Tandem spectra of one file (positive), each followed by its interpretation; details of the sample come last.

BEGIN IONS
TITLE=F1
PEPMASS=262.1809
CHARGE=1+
262.1797 16 C16H24NO2+ (precursor)
234.1853 17 C15H24NO+ loss of CO
166.0871 45 C9H12NO2+ loss of C7H12
162.0943 18
139.0946 11
138.0922 100 C8H12NO+
129.0698 10 C10H9+
123.0816 11
110.0984 17
110.0604 11 C6H8NO+
END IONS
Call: The ion is C16H24NO2+. Observed at 4.5 min.

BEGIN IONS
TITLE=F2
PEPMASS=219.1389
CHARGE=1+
173.1327 13 C13H17+ loss of CH2O2
159.1177 33 C12H15+ loss of C2H4O2
145.1027 13 C11H13+ loss of C3H6O2
131.0859 61 C10H11+ loss of C4H8O2
130.0784 13 C10H10+•
129.0713 22 C10H9+ loss of C4H10O2
117.0706 100 C9H9+
115.0556 23 C9H7+
105.0700 18 C8H9+
91.0558 36
END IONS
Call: The ion is C14H19O2+. Another ion of the same compound would help confirm this. Observed at 3.9 min.

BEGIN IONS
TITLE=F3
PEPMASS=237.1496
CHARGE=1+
173.1331 57 C13H17+ loss of CH2O2 + H2O
145.1015 72 C11H13+ loss of C3H8O3
145.0655 43
131.0859 100 C10H11+
129.0709 45 C10H9+
119.0862 44 C9H11+
117.0704 76 C9H9+
105.0705 85 C8H9+
93.0707 38 C7H9+
91.0552 83 C7H7+
END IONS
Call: The ion is C14H21O3+. Observed at 3.6 min.

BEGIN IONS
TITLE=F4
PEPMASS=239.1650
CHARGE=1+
145.0659 59
133.1017 25 C10H13+
133.0655 41
131.0857 68 C10H11+
129.0717 31
119.0863 36 C9H11+
117.0704 100 C9H9+
115.0547 46 C9H7+
105.0704 51 C8H9+
91.0549 64 C7H7+
END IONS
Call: Ion C14H23O3+, likely [M+H]+ of C14H22O3; structure open. Observed at 3.6 min.

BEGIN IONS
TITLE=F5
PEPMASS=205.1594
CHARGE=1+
187.1491 45 C14H19+ loss of H2O
145.1019 69 C11H13+ loss of C3H8O
133.1023 40 C10H13+ loss of C4H8O
131.0862 100 C10H11+ loss of C4H10O
119.0863 42 C9H11+ loss of C5H10O
117.0704 79 C9H9+ loss of C5H12O
105.0705 66 C8H9+
93.0706 43 C7H9+
91.0552 77 C7H7+
79.0552 42 C6H7+
END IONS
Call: Level 3: related to the [M+H-H2O]+ ion of 4H-Tomentosin, C=C1C(=O)OC2CC(C)C(CCC(C)O)=CCC12, with -CO (-27.9949 Da). That gives C14H21O+. The formula is firmer than the structure. Observed at 3.9 min.

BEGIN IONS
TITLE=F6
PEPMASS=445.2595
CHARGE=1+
395.2223 33 C25H31O4+ loss of CH6O2
377.2129 29 C25H29O3+ loss of CH8O3
367.2284 30 C24H31O3+ loss of C2H6O3
349.2145 25
243.1754 100 C17H23O+
225.1647 43 C17H21+
215.1806 47 C16H23+
185.1333 39 C14H17+
175.1488 34 C13H19+
151.0396 36 C8H7O3+
END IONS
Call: The ion is C26H37O6+. Observed at 4.1 min.

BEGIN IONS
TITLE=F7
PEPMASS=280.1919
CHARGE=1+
244.1724 7
234.1874 23 C15H24NO+ loss of CH2O2
166.0878 27 C9H12NO2+
162.1290 7 C11H16N+
162.0916 6 C10H12NO+
150.0918 6 C9H12NO+
139.0952 7
138.0923 91 C8H12NO+
98.0609 100 C5H8NO+
80.0508 24
END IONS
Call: Ion C16H26NO3+, likely [M+H]+ of C16H25NO3; structure open. Observed at 4.2 min.

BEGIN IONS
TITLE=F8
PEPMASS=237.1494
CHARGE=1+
159.1183 39 C12H15+ loss of C2H6O3
145.1009 35 C11H13+ loss of C3H8O3
145.0650 29
131.0867 69 C10H11+
129.0701 39 C10H9+
119.0859 33 C9H11+
117.0704 100 C9H9+
115.0558 32
105.0724 45
91.0556 52 C7H7+
END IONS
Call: The ion is C14H21O3+. Observed at 3.6 min.

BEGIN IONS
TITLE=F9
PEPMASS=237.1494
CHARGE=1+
177.1287 25 C12H17O+ loss of C2H4O2
159.1178 41 C12H15+ loss of C2H6O3
131.0860 53 C10H11+
117.0705 100 C9H9+
115.0549 21 C9H7+
107.0859 17 C8H11+
107.0503 16 C7H7O+
105.0705 24 C8H9+
93.0702 31 C7H9+
91.0554 32 C7H7+
END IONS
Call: The ion is C14H21O3+. Observed at 3.7 min.

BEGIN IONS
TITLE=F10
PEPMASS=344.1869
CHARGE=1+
344.1869 3 C20H26NO4+ (precursor)
298.1814 8 C19H24NO2+ loss of CH2O2
240.1394 3
230.0823 12 C13H12NO3+
203.0906 4
202.0871 29 C12H12NO2+
163.0592 11
162.0558 100 C9H8NO2+
134.0607 3
120.0450 22 C7H6NO+
END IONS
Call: The ion is C20H26NO4+. Observed at 4.6 min.

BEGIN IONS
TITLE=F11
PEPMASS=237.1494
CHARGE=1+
177.1286 26 C12H17O+ loss of C2H4O2
159.1178 36 C12H15+ loss of C2H6O3
131.0857 48 C10H11+
121.0652 16 C8H9O+
117.0706 100 C9H9+
115.0547 22 C9H7+
107.0863 13 C8H11+
105.0704 21 C8H9+
93.0707 32 C7H9+
91.0551 30 C7H7+
END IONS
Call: The ion is C14H21O3+. Observed at 3.9 min.

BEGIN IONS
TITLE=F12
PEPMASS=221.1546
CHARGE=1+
206.0591 28
147.0809 28 C10H11O+ loss of C4H10O
143.0846 27
133.1021 29 C10H13+ loss of C4H8O2
119.0857 61 C9H11+
117.0705 27 C9H9+
105.0704 100 C8H9+
93.0711 27 C7H9+
91.0552 70 C7H7+
79.0558 33
END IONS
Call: The ion is C14H21O2+. Observed at 3.5 min.
Possible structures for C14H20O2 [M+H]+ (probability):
0.11 C=C1CCC=C(C)CCC2CC(=O)OCC12
0.06 C=C1CCCC2(C)CC3OC(=O)CC3CC12
0.83 none of these

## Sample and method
Organism: Acrodontium salmoneum
Acquired on: impact HD
Preparation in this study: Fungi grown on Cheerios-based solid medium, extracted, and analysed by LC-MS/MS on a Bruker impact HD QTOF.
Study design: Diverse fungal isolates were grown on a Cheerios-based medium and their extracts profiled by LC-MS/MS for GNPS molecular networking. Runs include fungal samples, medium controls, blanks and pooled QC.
Medium: Cheerios-based medium
Material: fungal culture extract
Dataset: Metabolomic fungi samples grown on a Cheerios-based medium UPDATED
Keywords: Metabolomic, fungi, Microbes, Cheerios
